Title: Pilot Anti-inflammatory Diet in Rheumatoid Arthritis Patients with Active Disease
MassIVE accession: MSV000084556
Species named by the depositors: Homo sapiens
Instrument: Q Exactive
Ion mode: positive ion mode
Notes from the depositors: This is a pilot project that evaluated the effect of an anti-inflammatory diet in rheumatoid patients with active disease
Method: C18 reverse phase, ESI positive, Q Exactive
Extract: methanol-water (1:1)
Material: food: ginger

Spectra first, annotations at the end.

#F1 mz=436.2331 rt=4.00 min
major (25-100%): 137.0598 163.0748 [C10H11O2+] | moderate (5-25%): 68.0689 77.0545 90.0649 151.0745 177.0914 [C11H13O2+] 185.0967 [C13H13O+] 217.1219 [C14H17O2+] 292.1986 308.2443 341.1746 [C21H25O4+ loss of C2H9NO3]
#F2 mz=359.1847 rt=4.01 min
major (25-100%): 137.0598 | moderate (5-25%): 163.0750 [C10H11O2+] 217.1224 [C14H17O2+] 359.1821 [precursor] | minor (0-5%): 151.0753 177.0913 [C11H13O2+] 185.0967 207.0992
#F3 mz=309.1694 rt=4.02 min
major (25-100%): 135.1172 [C10H15+] 153.1273 [C10H17O+] 193.0497 [C10H9O4+] 213.1273 [C15H17O+ loss of C2H8O4] | moderate (5-25%): 55.0550 [C4H7+] 97.1017 [C7H13+] 107.0494 [C7H7O+] 121.1013 [C9H13+] 125.0962 [C8H13O+] 133.0284 [C8H5O2+] 135.0445 [C8H7O2+] 137.0600 151.0392 [C8H7O3+] 161.0237 [C9H5O3+] 161.0603 [C10H9O2+] 165.0548 [C9H9O3+] 167.0704 [C9H11O3+] 171.1171 [C13H15+] 185.1329 [C14H17+] 231.1386 [C15H19O2+ loss of C2H6O3] 259.1332 [C16H19O3+ loss of CH6O2] 277.1208
#F4 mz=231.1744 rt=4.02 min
major (25-100%): 133.0649 [C9H9O+ loss of C7H14] 147.0804 [C10H11O+ loss of C6H12] 231.1743 [precursor] | moderate (5-25%): 107.0495 [C7H7O+] 161.0961 [C11H13O+ loss of C5H10]
#F5 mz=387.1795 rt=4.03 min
major (25-100%): 153.0548 [C8H9O3+] 167.0703 [C9H11O3+] 179.0704 [C10H11O3+] 193.0862 [C11H13O3+] 387.1768 [precursor] | moderate (5-25%): 133.0648 [C9H9O+] 137.0597 147.0440 [C9H7O2+] 161.0597 [C10H9O2+] 163.0748 [C10H11O2+] 207.1017 [C12H15O3+] 233.1168 [C14H17O3+] 247.1331 [C15H19O3+] | minor (0-5%): 107.0494 [C7H7O+]
#F6 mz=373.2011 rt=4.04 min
major (25-100%): 137.0598 167.0703 [C9H11O3+] | moderate (5-25%): 107.0495 [C7H7O+] 123.0445 [C7H7O2+] 151.0753 [C9H11O2+] 153.0547 [C8H9O3+] 163.0754 [C10H11O2+] 177.0911 [C11H13O2+] 179.0704 [C10H11O3+] 181.0863 [C10H13O3+] 187.1119 [C13H15O+] 193.0859 [C11H13O3+] 217.1224 [C14H17O2+] 219.1377 [C14H19O2+] 373.2001 [precursor] | minor (0-5%): 131.0495 [C9H7O+] 145.0649 [C10H9O+] 149.0598 [C9H9O2+] 207.1016 [C12H15O3+] 341.1743
#F7 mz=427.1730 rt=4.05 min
major (25-100%): 427.1720 [precursor] | moderate (5-25%): 137.0599 367.1521 [C20H24NaO5+ loss of C2H4O2] | minor (0-5%): 81.0715 88.9099 290.3265
#F8 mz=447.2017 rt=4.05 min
major (25-100%): 153.0546 [C8H9O3+] 167.0704 [C9H11O3+] 179.0703 [C10H11O3+] 193.0861 [C11H13O3+] | moderate (5-25%): 133.0648 [C9H9O+] 147.0441 [C9H7O2+] 161.0596 [C10H9O2+] 207.1017 [C12H15O3+] 233.1173 [C14H17O3+] 387.1808 [C22H27O6+ loss of C2H4O2] | minor (0-5%): 137.0600 163.0754 201.0908
#F9 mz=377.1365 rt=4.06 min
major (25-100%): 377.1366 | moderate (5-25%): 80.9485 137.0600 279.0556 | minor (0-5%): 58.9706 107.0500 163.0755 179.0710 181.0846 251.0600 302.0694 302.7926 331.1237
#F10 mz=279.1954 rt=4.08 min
major (25-100%): 131.0493 [C9H7O+] 137.0598 163.0754 [C10H11O2+] | moderate (5-25%): 71.0863 [C5H11+] 81.0705 [C6H9+] 95.0859 [C7H11+] 99.0809 [C6H11O+] 103.0547 [C8H7+] 133.0649 [C9H9O+] 145.0649 [C10H9O+] 155.1431 [C10H19O+] 177.0912 [C11H13O2+] 261.1855 [C17H25O2+ loss of H2O] | minor (0-5%): 159.0804 279.1931 [precursor]
#F11 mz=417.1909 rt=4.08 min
major (25-100%): 137.0598 153.0547 [C8H9O3+] 163.0753 [C10H11O2+] 179.0703 [C10H11O3+] 193.0860 [C11H13O3+] | moderate (5-25%): 123.0443 [C7H7O2+] 131.0493 [C9H7O+] 147.0441 [C9H7O2+] 149.0597 [C9H9O2+] 161.0598 [C10H9O2+] 167.0703 [C9H11O3+] 175.0756 [C11H11O2+] 177.0911 [C11H13O2+] 185.0961 [C13H13O+] 203.1066 [C13H15O2+] 217.1223 [C14H17O2+] 357.1692 [C21H25O5+ loss of C2H4O2] | minor (0-5%): 107.0495 133.0649 207.1016 [C12H15O3+] 233.1172 [C14H17O3+]
#F12 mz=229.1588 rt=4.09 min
major (25-100%): 173.0962 [C12H13O+ loss of C4H8] 187.1118 [C13H15O+ loss of C3H6] 229.1588 [precursor] | moderate (5-25%): 133.0649 [C9H9O+ loss of C7H12] 145.0648 [C10H9O+ loss of C6H12] 147.0805 [C10H11O+ loss of C6H10] 159.0805 [C11H11O+ loss of C5H10] | minor (0-5%): 117.0701 [C9H9+] 131.0857 145.1012 159.1166 161.0960 169.1013 [C13H13+ loss of C3H8O] 201.1639 [C15H21+ loss of CO] 211.1479 [C16H19+ loss of H2O]

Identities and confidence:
F1 (436.2331): Likely formula C23H30O7 ([M+NH4]+, ion C23H34NO7+). Likely class: Diarylheptanoids.
Candidates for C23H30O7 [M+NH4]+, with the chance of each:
  COc1cc(CCC(O)CC(CCc2ccc(O)c(OC)c2)OC(C)=O)ccc1O, p=44%
  not listed, p=56%
F2 (359.1847): Ion formula C21H27O5+; adduct and structure open.
F3 (309.1694): Ion formula probably C17H25O5+.
F4 (231.1744): Ion formula C16H23O+; adduct and structure open.
F5 (387.1795): Ion formula C22H27O6+; adduct and structure open.
F6 (373.2011): Ion formula C22H29O5+; adduct and structure open.
F7 (427.1730): Ion formula C22H28NaO7+; adduct and structure open.
Candidates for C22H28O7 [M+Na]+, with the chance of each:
  C=C1C(=O)C23CC1CCC2C12COC(O)C1C(C)(C)C(OC(C)=O)CC2OC3=O, p=6%
  Isoadenolin J, C=C1C(=O)C23C(=CCC1C2O)C12COC3(O)C(O)C1C(C)(C)CCC2OC(C)=O, p=4%
  not listed, p=90%
F8 (447.2017): Ion formula C24H31O8+; adduct and structure open. Likely class: Diarylheptanoids.
F9 (377.1365): Unknown.
F10 (279.1954): Ion formula C17H27O3+; adduct and structure open. Likely class: Phenols.
F11 (417.1909): Ion formula C23H29O7+; adduct and structure open.
F12 (229.1588): Ion formula C16H21O+; adduct and structure open.
